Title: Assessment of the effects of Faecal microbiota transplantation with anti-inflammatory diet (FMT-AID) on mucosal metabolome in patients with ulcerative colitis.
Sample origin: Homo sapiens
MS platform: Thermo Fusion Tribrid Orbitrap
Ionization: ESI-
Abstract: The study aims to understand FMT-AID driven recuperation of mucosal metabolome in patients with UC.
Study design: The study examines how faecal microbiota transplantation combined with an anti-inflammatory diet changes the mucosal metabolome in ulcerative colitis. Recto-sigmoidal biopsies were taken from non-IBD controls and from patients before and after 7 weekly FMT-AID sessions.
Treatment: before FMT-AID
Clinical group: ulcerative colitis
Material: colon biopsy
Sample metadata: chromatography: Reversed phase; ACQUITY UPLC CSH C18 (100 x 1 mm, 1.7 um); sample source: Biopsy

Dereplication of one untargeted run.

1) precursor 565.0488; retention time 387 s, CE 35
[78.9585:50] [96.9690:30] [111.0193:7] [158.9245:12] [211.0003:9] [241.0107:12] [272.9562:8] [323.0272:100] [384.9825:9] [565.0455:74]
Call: Neutral formula C15H24N2O17P2 ([M-H]-); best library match Uridine diphosphate glucose, SMILES O=c1nc(O)ccn1C1OC(COP(=O)(O)OP(=O)(O)OC2OC(CO)C(O)C(O)C2O)C(O)C1O. No standard was run, so an isomer is possible. Belongs to Nucleosides, nucleotides, and analogues > Pyrimidine nucleotides.
Peak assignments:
  78.9585 O3P-
  96.9690 H2O4P-
  111.0193 C4H3N2O2-
  211.0003 C5H8O7P-
  241.0107 C6H10O8P-
  384.9825 C9H11N2O11P2-
  565.0455 C15H23N2O17P2- (precursor)

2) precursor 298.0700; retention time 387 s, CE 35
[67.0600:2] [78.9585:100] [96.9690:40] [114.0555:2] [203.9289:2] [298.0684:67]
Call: The ion is C9H17NO8P-.
Peak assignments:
  78.9585 O3P-
  96.9690 H2O4P-
  298.0684 C9H17NO8P- (precursor)

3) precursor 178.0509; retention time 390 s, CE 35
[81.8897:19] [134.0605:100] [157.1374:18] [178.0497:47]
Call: Likely formula C9H9NO3 ([M-H]-, ion C9H8NO3-).
Peak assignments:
  134.0605 C8H8NO- (loss of CO2)
  178.0497 C9H8NO3- (precursor)
Candidates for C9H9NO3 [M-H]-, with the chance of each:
  4-Acetamidobenzoic acid, CC(=O)Nc1ccc(C(=O)O)cc1 0.28
  Hippuric acid, O=C(O)CNC(=O)c1ccccc1 0.05
  other 0.67

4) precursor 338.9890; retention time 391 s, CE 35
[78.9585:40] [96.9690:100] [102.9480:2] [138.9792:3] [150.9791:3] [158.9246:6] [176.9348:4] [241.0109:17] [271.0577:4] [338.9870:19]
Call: Likely formula C6H14O12P2 ([M-H]-, ion C6H13O12P2-). Class: Organooxygen compounds.
Peak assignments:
  78.9585 O3P-
  96.9690 H2O4P-
  241.0109 C6H10O8P- (loss of H3PO4)
  338.9870 C6H13O12P2- (precursor)
Candidates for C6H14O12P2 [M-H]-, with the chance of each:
  Fosfructose, O=P(O)(O)OCC1OC(O)(COP(=O)(O)O)C(O)C1O 0.30
  1,6-di-O-phosphono-fructose, O=C(COP(=O)(O)O)C(O)C(O)C(O)COP(=O)(O)O 0.14
  Fructose 2,6-bisphosphate, O=P(O)(O)OCC1OC(CO)(OP(=O)(O)O)C(O)C1O 0.13
  other 0.43

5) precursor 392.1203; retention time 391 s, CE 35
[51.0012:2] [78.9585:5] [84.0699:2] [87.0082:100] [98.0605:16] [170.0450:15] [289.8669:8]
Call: Likely formula C15H23NO11 ([M-H]-, ion C15H22NO11-). Class: Organooxygen compounds.
Peak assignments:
  87.0082 C3H3O3-
  98.0605 C5H8NO-
  170.0450 C7H8NO4-
Candidates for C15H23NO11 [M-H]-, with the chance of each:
  CC(=O)NC1C(O)CC(O)(C(=O)O)OC1C(O)C(COC(C)=O)OC(C)=O 0.18
  CC(=O)NC1C(O)CC(O)(C(=O)O)OC1C(OC(C)=O)C(O)COC(C)=O 0.12
  CC(=O)NC(C(O)CC(=O)C(=O)O)C(O)C(OC(C)=O)C(O)COC(C)=O 0.03
  other 0.67

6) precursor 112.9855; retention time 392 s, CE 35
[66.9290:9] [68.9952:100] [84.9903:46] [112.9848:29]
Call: Likely formula C2HF3O2 ([M-H]-, ion C2F3O2-). Class: Carboxylic acids and derivatives.
Peak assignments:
  68.9952 CF3- (loss of CO2)
  84.9903 CF3O- (loss of CO)
  112.9848 C2F3O2- (precursor)
Candidates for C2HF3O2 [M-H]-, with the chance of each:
  Trifluoroacetic acid, O=C(O)C(F)(F)F 0.41
  2,2-difluoro-2-hydroxyacetyl fluoride, O=C(F)C(O)(F)F 0.13
  other 0.46

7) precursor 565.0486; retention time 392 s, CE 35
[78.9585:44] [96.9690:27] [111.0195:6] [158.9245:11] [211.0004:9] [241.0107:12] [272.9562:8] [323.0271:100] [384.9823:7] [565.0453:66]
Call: Uridine diphosphate glucose, C15H24N2O17P2, [M-H]-, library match (level 2). SMILES O=c1nc(O)ccn1C1OC(COP(=O)(O)OP(=O)(O)OC2OC(CO)C(O)C(O)C2O)C(O)C1O Stereochemistry is not determined. Belongs to Nucleosides, nucleotides, and analogues > Pyrimidine nucleotides.
Peak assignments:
  78.9585 O3P-
  96.9690 H2O4P-
  111.0195 C4H3N2O2-
  211.0004 C5H8O7P-
  241.0107 C6H10O8P-
  384.9823 C9H11N2O11P2-
  565.0453 C15H23N2O17P2- (precursor)

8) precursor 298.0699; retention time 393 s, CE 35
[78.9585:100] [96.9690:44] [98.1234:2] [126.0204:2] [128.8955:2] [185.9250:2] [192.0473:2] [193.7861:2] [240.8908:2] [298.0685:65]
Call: Likely formula C9H18NO8P ([M-H]-, ion C9H17NO8P-).
Peak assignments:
  78.9585 O3P-
  96.9690 H2O4P-
  298.0685 C9H17NO8P- (precursor)

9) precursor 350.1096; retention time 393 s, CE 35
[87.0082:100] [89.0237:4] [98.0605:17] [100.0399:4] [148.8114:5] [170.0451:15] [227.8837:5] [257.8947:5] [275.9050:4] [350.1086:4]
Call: Likely formula C13H21NO10 ([M-H]-, ion C13H20NO10-). Class: Organooxygen compounds.
Peak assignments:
  87.0082 C3H3O3-
  98.0605 C5H8NO-
  170.0451 C7H8NO4-
  350.1086 C13H20NO10- (precursor)
Candidates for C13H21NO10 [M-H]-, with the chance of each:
  N-Acetyl-9-O-acetylneuraminic acid, CC(=O)NC1C(O)CC(O)(C(=O)O)OC1C(O)C(O)COC(C)=O 0.49
  7-O-Acetyl-N-acetylneuraminic acid, CC(=O)NC1C(O)CC(O)(C(=O)O)OC1C(OC(C)=O)C(O)CO 0.11
  CC(=O)NC1C(OC(C)=O)CC(O)(C(=O)O)OC1C(O)C(O)CO 0.06
  CC(=O)NC1C(O)CC(O)(C(=O)O)OC1C(O)C(CO)OC(C)=O 0.04
  other 0.30

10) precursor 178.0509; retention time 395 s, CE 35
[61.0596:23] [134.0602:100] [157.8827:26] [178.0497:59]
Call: Likely formula C9H9NO3 ([M-H]-, ion C9H8NO3-).
Peak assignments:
  134.0602 C8H8NO- (loss of CO2)
  178.0497 C9H8NO3- (precursor)
Candidates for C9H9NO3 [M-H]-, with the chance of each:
  4-Acetamidobenzoic acid, CC(=O)Nc1ccc(C(=O)O)cc1 0.28
  Hippuric acid, O=C(O)CNC(=O)c1ccccc1 0.05
  other 0.67

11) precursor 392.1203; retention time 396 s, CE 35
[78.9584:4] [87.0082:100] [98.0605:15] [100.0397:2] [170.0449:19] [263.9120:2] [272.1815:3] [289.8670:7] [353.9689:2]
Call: Likely formula C15H23NO11 ([M-H]-, ion C15H22NO11-). Class: Organooxygen compounds.
Peak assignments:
  87.0082 C3H3O3-
  98.0605 C5H8NO-
  170.0449 C7H8NO4-
Candidates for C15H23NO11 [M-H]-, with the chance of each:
  CC(=O)NC1C(O)CC(O)(C(=O)O)OC1C(O)C(COC(C)=O)OC(C)=O 0.18
  CC(=O)NC1C(O)CC(O)(C(=O)O)OC1C(OC(C)=O)C(O)COC(C)=O 0.12
  CC(=O)NC(C(O)CC(=O)C(=O)O)C(O)C(OC(C)=O)C(O)COC(C)=O 0.03
  other 0.67

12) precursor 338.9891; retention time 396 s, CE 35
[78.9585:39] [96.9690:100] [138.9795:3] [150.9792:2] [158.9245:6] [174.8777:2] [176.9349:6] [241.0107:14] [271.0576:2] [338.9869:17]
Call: Likely formula C6H14O12P2 ([M-H]-, ion C6H13O12P2-). Class: Organooxygen compounds.
Peak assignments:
  78.9585 O3P-
  96.9690 H2O4P-
  241.0107 C6H10O8P- (loss of H3PO4)
  338.9869 C6H13O12P2- (precursor)
Candidates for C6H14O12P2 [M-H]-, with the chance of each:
  Fosfructose, O=P(O)(O)OCC1OC(O)(COP(=O)(O)O)C(O)C1O 0.30
  1,6-di-O-phosphono-fructose, O=C(COP(=O)(O)O)C(O)C(O)C(O)COP(=O)(O)O 0.14
  Fructose 2,6-bisphosphate, O=P(O)(O)OCC1OC(CO)(OP(=O)(O)O)C(O)C1O 0.13
  other 0.43

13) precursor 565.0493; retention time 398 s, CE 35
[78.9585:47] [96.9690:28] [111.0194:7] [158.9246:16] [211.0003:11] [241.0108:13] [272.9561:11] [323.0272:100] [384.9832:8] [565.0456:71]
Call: Putatively Uridine diphosphate glucose (C15H24N2O17P2, [M-H]-): O=c1nc(O)ccn1C1OC(COP(=O)(O)OP(=O)(O)OC2OC(CO)C(O)C(O)C2O)C(O)C1O Regioisomers cannot be ruled out by MS2. Belongs to Pyrimidine nucleotides.
Peak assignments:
  78.9585 O3P-
  96.9690 H2O4P-
  111.0194 C4H3N2O2-
  211.0003 C5H8O7P-
  241.0108 C6H10O8P-
  384.9832 C9H11N2O11P2-
  565.0456 C15H23N2O17P2- (precursor)

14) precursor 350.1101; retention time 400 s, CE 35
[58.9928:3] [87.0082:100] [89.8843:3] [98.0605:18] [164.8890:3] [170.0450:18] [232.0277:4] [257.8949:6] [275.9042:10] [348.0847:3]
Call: Likely formula C13H21NO10 ([M-H]-, ion C13H20NO10-). Class: Organooxygen compounds.
Peak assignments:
  87.0082 C3H3O3-
  98.0605 C5H8NO-
  170.0450 C7H8NO4-
Candidates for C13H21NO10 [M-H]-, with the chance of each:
  N-Acetyl-9-O-acetylneuraminic acid, CC(=O)NC1C(O)CC(O)(C(=O)O)OC1C(O)C(O)COC(C)=O 0.49
  7-O-Acetyl-N-acetylneuraminic acid, CC(=O)NC1C(O)CC(O)(C(=O)O)OC1C(OC(C)=O)C(O)CO 0.11
  CC(=O)NC1C(OC(C)=O)CC(O)(C(=O)O)OC1C(O)C(O)CO 0.06
  CC(=O)NC1C(O)CC(O)(C(=O)O)OC1C(O)C(CO)OC(C)=O 0.04
  other 0.30

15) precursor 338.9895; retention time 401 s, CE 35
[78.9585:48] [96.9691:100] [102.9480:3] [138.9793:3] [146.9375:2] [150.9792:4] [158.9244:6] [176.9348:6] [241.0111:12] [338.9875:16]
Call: Likely formula C6H14O12P2 ([M-H]-, ion C6H13O12P2-). Class: Organooxygen compounds.
Peak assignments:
  78.9585 O3P-
  96.9691 H2O4P-
  241.0111 C6H10O8P- (loss of H3PO4)
  338.9875 C6H13O12P2- (precursor)
Candidates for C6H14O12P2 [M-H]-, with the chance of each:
  Fosfructose, O=P(O)(O)OCC1OC(O)(COP(=O)(O)O)C(O)C1O 0.30
  1,6-di-O-phosphono-fructose, O=C(COP(=O)(O)O)C(O)C(O)C(O)COP(=O)(O)O 0.14
  Fructose 2,6-bisphosphate, O=P(O)(O)OCC1OC(CO)(OP(=O)(O)O)C(O)C1O 0.13
  other 0.43

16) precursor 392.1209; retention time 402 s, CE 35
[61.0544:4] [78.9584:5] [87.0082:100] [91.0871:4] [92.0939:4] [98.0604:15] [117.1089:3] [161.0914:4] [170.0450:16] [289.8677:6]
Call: Likely formula C15H23NO11 ([M-H]-, ion C15H22NO11-). Class: Organooxygen compounds.
Peak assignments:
  87.0082 C3H3O3-
  98.0604 C5H8NO-
  170.0450 C7H8NO4-
Candidates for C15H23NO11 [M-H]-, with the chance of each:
  CC(=O)NC1C(O)CC(O)(C(=O)O)OC1C(O)C(COC(C)=O)OC(C)=O 0.18
  CC(=O)NC1C(O)CC(O)(C(=O)O)OC1C(OC(C)=O)C(O)COC(C)=O 0.12
  CC(=O)NC(C(O)CC(=O)C(=O)O)C(O)C(OC(C)=O)C(O)COC(C)=O 0.03
  other 0.67

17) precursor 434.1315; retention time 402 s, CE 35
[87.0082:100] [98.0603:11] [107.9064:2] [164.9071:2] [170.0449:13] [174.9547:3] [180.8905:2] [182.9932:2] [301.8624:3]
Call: Best ion formula, uncertain: C17H24NO12-.
Peak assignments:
  87.0082 C3H3O3-
  98.0603 C5H8NO-
  170.0449 C7H8NO4-
Candidates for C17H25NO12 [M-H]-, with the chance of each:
  CC(=O)NC1C(O)CC(O)(C(=O)O)OC1C(OC(C)=O)C(COC(C)=O)OC(C)=O 0.33
  other 0.67

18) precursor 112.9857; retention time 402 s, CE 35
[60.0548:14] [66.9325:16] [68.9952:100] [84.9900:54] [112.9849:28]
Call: Likely formula C2HF3O2 ([M-H]-, ion C2F3O2-). Class: Carboxylic acids and derivatives.
Peak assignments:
  68.9952 CF3- (loss of CO2)
  84.9900 CF3O- (loss of CO)
  112.9849 C2F3O2- (precursor)
Candidates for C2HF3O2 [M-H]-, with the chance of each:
  Trifluoroacetic acid, O=C(O)C(F)(F)F 0.41
  2,2-difluoro-2-hydroxyacetyl fluoride, O=C(F)C(O)(F)F 0.16
  other 0.43

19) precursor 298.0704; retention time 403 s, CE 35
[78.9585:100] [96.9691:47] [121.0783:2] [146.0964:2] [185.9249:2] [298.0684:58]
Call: Likely formula C9H18NO8P ([M-H]-, ion C9H17NO8P-).
Peak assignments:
  78.9585 O3P-
  96.9691 H2O4P-
  298.0684 C9H17NO8P- (precursor)
Candidates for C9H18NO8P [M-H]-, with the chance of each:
  Phosphopantothenic acid, CC(C)(COP(=O)(O)O)C(O)C(=O)NCCC(=O)O 0.39
  CC(=O)NC1C(O)CC(COP(=O)(O)O)C(O)C1O 0.10
  other 0.51

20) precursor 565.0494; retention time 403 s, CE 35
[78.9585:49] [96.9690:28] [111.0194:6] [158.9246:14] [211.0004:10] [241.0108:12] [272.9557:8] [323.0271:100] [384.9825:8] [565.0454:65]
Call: Level 2: Uridine diphosphate glucose | C15H24N2O17P2 | [M-H]- | OP(=O)(OCC1OC(n2ccc(O)nc2=O)C(O)C1O)OP(=O)(O)OC1OC(CO)C(O)C(O)C1O Regioisomers cannot be ruled out by MS2. (Nucleosides, nucleotides, and analogues / Pyrimidine nucleotides).
Peak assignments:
  78.9585 O3P-
  96.9690 H2O4P-
  111.0194 C4H3N2O2-
  211.0004 C5H8O7P-
  241.0108 C6H10O8P-
  384.9825 C9H11N2O11P2-
  565.0454 C15H23N2O17P2- (precursor)

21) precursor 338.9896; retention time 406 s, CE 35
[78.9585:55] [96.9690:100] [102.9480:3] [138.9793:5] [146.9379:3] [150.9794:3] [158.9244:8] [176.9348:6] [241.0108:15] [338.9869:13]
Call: Likely formula C6H14O12P2 ([M-H]-, ion C6H13O12P2-). Class: Organooxygen compounds.
Peak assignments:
  78.9585 O3P-
  96.9690 H2O4P-
  138.9793 C2H4O5P-
  241.0108 C6H10O8P- (loss of H3PO4)
  338.9869 C6H13O12P2- (precursor)
Candidates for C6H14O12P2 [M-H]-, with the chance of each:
  Fosfructose, O=P(O)(O)OCC1OC(O)(COP(=O)(O)O)C(O)C1O 0.30
  1,6-di-O-phosphono-fructose, O=C(COP(=O)(O)O)C(O)C(O)C(O)COP(=O)(O)O 0.14
  Fructose 2,6-bisphosphate, O=P(O)(O)OCC1OC(CO)(OP(=O)(O)O)C(O)C1O 0.13
  other 0.43

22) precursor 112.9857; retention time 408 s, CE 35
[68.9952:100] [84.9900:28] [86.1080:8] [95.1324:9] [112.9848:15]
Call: Likely formula C2HF3O2 ([M-H]-, ion C2F3O2-).
Peak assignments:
  68.9952 CF3- (loss of CO2)
  84.9900 CF3O- (loss of CO)
  112.9848 C2F3O2- (precursor)
Candidates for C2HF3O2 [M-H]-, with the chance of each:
  Trifluoroacetic acid, O=C(O)C(F)(F)F 0.41
  2,2-difluoro-2-hydroxyacetyl fluoride, O=C(F)C(O)(F)F 0.23
  other 0.36

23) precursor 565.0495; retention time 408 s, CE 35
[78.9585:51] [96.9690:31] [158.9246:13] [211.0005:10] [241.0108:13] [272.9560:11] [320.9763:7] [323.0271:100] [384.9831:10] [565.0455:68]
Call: Uridine diphosphate glucose, C15H24N2O17P2, [M-H]-, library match (level 2). SMILES O=c1nc(O)ccn1C1OC(COP(=O)(O)OP(=O)(O)OC2OC(CO)C(O)C(O)C2O)C(O)C1O Isomers are not excluded. Belongs to Nucleosides, nucleotides, and analogues / Pyrimidine nucleotides.
Peak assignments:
  78.9585 O3P-
  96.9690 H2O4P-
  211.0005 C5H8O7P-
  241.0108 C6H10O8P-
  384.9831 C9H11N2O11P2-
  565.0455 C15H23N2O17P2- (precursor)

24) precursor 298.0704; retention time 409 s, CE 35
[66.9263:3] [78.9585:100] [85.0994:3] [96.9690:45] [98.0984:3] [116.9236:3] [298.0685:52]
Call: Likely formula C9H18NO8P ([M-H]-, ion C9H17NO8P-).
Peak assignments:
  78.9585 O3P-
  96.9690 H2O4P-
  298.0685 C9H17NO8P- (precursor)
Candidates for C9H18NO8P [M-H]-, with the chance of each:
  Phosphopantothenic acid, CC(C)(COP(=O)(O)O)C(O)C(=O)NCCC(=O)O 0.09
  CC(=O)NC1C(O)CC(COP(=O)(O)O)C(O)C1O 0.05
  other 0.86

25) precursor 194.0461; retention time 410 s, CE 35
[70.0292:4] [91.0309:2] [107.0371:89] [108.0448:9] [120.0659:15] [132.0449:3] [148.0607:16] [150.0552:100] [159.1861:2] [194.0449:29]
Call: Best structure, with high confidence: N-Acetyl Mesalazine, CC(=O)Nc1ccc(O)c(C(=O)O)c1 (C9H9NO4, [M-H]-). Class: Benzene and substituted derivatives.
Peak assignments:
  70.0292 C3H4NO-
  107.0371 C6H5NO-•
  108.0448 C6H6NO- (loss of C3H2O3)
  150.0552 C8H8NO2- (loss of CO2)
  194.0449 C9H8NO4- (precursor)
Candidates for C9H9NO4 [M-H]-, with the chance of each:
  N-Acetyl Mesalazine, CC(=O)Nc1ccc(O)c(C(=O)O)c1 0.95
  other 0.05

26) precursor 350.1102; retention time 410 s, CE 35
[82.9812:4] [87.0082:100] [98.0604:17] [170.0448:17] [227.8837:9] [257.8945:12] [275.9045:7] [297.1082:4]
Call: Likely formula C13H21NO10 ([M-H]-, ion C13H20NO10-). Class: Organooxygen compounds.
Peak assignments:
  87.0082 C3H3O3-
  98.0604 C5H8NO-
  170.0448 C7H8NO4-
Candidates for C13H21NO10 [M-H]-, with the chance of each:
  N-Acetyl-9-O-acetylneuraminic acid, CC(=O)NC1C(O)CC(O)(C(=O)O)OC1C(O)C(O)COC(C)=O 0.49
  7-O-Acetyl-N-acetylneuraminic acid, CC(=O)NC1C(O)CC(O)(C(=O)O)OC1C(OC(C)=O)C(O)CO 0.11
  CC(=O)NC1C(OC(C)=O)CC(O)(C(=O)O)OC1C(O)C(O)CO 0.06
  CC(=O)NC1C(O)CC(O)(C(=O)O)OC1C(O)C(CO)OC(C)=O 0.04
  other 0.30

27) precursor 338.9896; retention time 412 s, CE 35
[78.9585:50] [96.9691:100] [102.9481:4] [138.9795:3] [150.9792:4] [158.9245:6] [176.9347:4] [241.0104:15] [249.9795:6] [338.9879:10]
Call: Likely formula C6H14O12P2 ([M-H]-, ion C6H13O12P2-). Class: Organooxygen compounds.
Peak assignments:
  78.9585 O3P-
  96.9691 H2O4P-
  150.9792 C3H4O5P-
  241.0104 C6H10O8P- (loss of H3PO4)
  338.9879 C6H13O12P2- (precursor)
Candidates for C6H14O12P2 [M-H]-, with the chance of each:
  Fosfructose, O=P(O)(O)OCC1OC(O)(COP(=O)(O)O)C(O)C1O 0.30
  1,6-di-O-phosphono-fructose, O=C(COP(=O)(O)O)C(O)C(O)C(O)COP(=O)(O)O 0.14
  Fructose 2,6-bisphosphate, O=P(O)(O)OCC1OC(CO)(OP(=O)(O)O)C(O)C1O 0.13
  other 0.43

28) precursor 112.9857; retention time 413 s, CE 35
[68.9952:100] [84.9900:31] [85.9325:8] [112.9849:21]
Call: Likely formula C2HF3O2 ([M-H]-, ion C2F3O2-). Class: Carboxylic acids and derivatives.
Peak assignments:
  68.9952 CF3- (loss of CO2)
  84.9900 CF3O- (loss of CO)
  112.9849 C2F3O2- (precursor)
Candidates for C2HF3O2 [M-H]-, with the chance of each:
  Trifluoroacetic acid, O=C(O)C(F)(F)F 0.41
  2,2-difluoro-2-hydroxyacetyl fluoride, O=C(F)C(O)(F)F 0.23
  other 0.36

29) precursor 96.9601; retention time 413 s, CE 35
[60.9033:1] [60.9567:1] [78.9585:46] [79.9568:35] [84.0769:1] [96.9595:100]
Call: Not annotated.

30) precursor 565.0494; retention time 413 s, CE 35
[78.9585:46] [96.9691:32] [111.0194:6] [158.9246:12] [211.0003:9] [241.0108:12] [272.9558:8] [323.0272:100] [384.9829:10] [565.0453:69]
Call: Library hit: Uridine diphosphate glucose; C15H24N2O17P2; [M-H]-; O=c1nc(O)ccn1C1OC(COP(=O)(O)OP(=O)(O)OC2OC(CO)C(O)C(O)C2O)C(O)C1O. Stereochemistry is not determined. Class: Nucleosides, nucleotides, and analogues > Pyrimidine nucleotides.
Peak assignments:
  78.9585 O3P-
  96.9691 H2O4P-
  111.0194 C4H3N2O2-
  211.0003 C5H8O7P-
  241.0108 C6H10O8P-
  384.9829 C9H11N2O11P2-
  565.0453 C15H23N2O17P2- (precursor)

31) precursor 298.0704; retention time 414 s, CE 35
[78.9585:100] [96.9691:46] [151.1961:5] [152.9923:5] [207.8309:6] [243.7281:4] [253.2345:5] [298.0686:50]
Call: Likely formula C9H18NO8P ([M-H]-, ion C9H17NO8P-).
Peak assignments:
  78.9585 O3P-
  96.9691 H2O4P-
  298.0686 C9H17NO8P- (precursor)
Candidates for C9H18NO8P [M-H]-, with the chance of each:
  O=C(O)C1CCCN1CC(O)C(O)COP(=O)(O)O 0.38
  Phosphopantothenic acid, CC(C)(COP(=O)(O)O)C(O)C(=O)NCCC(=O)O 0.22
  other 0.40

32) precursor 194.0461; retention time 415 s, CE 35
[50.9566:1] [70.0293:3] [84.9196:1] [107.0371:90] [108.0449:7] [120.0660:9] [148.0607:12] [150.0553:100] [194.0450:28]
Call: Best structure, with high confidence: N-Acetyl Mesalazine, CC(=O)Nc1ccc(O)c(C(=O)O)c1 (C9H9NO4, [M-H]-). Class: Benzene and substituted derivatives.
Peak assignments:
  107.0371 C6H5NO-•
  108.0449 C6H6NO- (loss of C3H2O3)
  150.0553 C8H8NO2- (loss of CO2)
  194.0450 C9H8NO4- (precursor)
Candidates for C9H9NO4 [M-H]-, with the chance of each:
  N-Acetyl Mesalazine, CC(=O)Nc1ccc(O)c(C(=O)O)c1 0.96
  other 0.04

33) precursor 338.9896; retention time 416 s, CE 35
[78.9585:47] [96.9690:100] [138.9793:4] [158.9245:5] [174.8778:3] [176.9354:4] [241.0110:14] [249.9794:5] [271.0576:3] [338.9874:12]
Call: Fosfructose, C6H14O12P2, [M-H]-, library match (level 2). SMILES O=P(O)(O)OCC1OC(O)(COP(=O)(O)O)C(O)C1O The spectrum does not separate it from Fructose 1,6-biphosphate (O=C(C(O)COP(=O)(O)O)C(O)C(O)COP(=O)(O)O). (Organic oxygen compounds > Organooxygen compounds).
Peak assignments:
  78.9585 O3P-
  96.9690 H2O4P-
  138.9793 C2H4O5P-
  241.0110 C6H10O8P- (loss of H3PO4)
  338.9874 C6H13O12P2- (precursor)

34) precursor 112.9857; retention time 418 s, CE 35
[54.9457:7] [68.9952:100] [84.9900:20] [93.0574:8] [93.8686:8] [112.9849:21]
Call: Likely formula C2HF3O2 ([M-H]-, ion C2F3O2-).
Peak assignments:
  68.9952 CF3- (loss of CO2)
  84.9900 CF3O- (loss of CO)
  112.9849 C2F3O2- (precursor)
Candidates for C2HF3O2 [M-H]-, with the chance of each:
  Trifluoroacetic acid, O=C(O)C(F)(F)F 0.41
  2,2-difluoro-2-hydroxyacetyl fluoride, O=C(F)C(O)(F)F 0.25
  other 0.34

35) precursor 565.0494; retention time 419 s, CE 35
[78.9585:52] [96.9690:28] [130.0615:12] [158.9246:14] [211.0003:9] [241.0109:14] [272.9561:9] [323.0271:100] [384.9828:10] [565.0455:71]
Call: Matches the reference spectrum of Uridine diphosphate glucose. Formula C15H24N2O17P2, ion [M-H]-, structure O=c1nc(O)ccn1C1OC(COP(=O)(O)OP(=O)(O)OC2OC(CO)C(O)C(O)C2O)C(O)C1O. Stereochemistry is not determined. Belongs to Pyrimidine nucleotides.
Peak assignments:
  78.9585 O3P-
  96.9690 H2O4P-
  211.0003 C5H8O7P-
  241.0109 C6H10O8P-
  384.9828 C9H11N2O11P2-
  565.0455 C15H23N2O17P2- (precursor)

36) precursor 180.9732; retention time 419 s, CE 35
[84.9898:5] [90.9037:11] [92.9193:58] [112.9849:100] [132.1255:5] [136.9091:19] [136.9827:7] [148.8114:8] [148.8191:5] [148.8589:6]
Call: Likely formula C2HF3O2 ([M-H+HCOONa]-, ion C3HF3NaO4-). Another ion of the same compound would help confirm this.
Peak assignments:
  84.9898 CF3O- (loss of C2HNaO3)
  112.9849 C2F3O2- (loss of CHNaO2)
  136.9827 C2HF3NaO2- (loss of CO2)

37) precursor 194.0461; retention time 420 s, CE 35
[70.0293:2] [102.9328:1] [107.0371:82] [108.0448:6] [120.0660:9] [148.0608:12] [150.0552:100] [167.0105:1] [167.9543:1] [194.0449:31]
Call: Best structure, with high confidence: N-Acetyl Mesalazine, CC(=O)Nc1ccc(O)c(C(=O)O)c1 (C9H9NO4, [M-H]-). Class: Benzene and substituted derivatives.
Peak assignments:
  107.0371 C6H5NO-•
  108.0448 C6H6NO- (loss of C3H2O3)
  150.0552 C8H8NO2- (loss of CO2)
  194.0449 C9H8NO4- (precursor)
Candidates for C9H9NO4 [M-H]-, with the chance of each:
  N-Acetyl Mesalazine, CC(=O)Nc1ccc(O)c(C(=O)O)c1 0.96
  other 0.04

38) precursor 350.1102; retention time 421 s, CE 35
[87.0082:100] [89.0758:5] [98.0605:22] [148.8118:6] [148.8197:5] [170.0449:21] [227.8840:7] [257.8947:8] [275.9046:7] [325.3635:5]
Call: Likely formula C13H21NO10 ([M-H]-, ion C13H20NO10-). Class: Organooxygen compounds.
Peak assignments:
  87.0082 C3H3O3-
  98.0605 C5H8NO-
  170.0449 C7H8NO4-
Candidates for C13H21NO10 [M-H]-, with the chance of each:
  N-Acetyl-9-O-acetylneuraminic acid, CC(=O)NC1C(O)CC(O)(C(=O)O)OC1C(O)C(O)COC(C)=O 0.49
  7-O-Acetyl-N-acetylneuraminic acid, CC(=O)NC1C(O)CC(O)(C(=O)O)OC1C(OC(C)=O)C(O)CO 0.11
  CC(=O)NC1C(OC(C)=O)CC(O)(C(=O)O)OC1C(O)C(O)CO 0.06
  CC(=O)NC1C(O)CC(O)(C(=O)O)OC1C(O)C(CO)OC(C)=O 0.04
  other 0.30
